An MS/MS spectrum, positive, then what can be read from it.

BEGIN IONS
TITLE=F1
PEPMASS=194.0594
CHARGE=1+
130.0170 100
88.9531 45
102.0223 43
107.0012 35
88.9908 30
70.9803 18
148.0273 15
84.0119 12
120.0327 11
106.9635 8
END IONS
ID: No annotation. Observed at 2.9 min.

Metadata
Organism or sample type: Arabidopsis thaliana
Acquired on: Q Exactive
Material: leaves
Extract: methanol-water (1:1)
Time: 3 h after wounding
Method: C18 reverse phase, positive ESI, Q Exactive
Setting: far-red enriched light
Treatment: wounding
Genotype: wild type (Col)
Study: Athaliana WT mutant 0-6h positive mode
Accession: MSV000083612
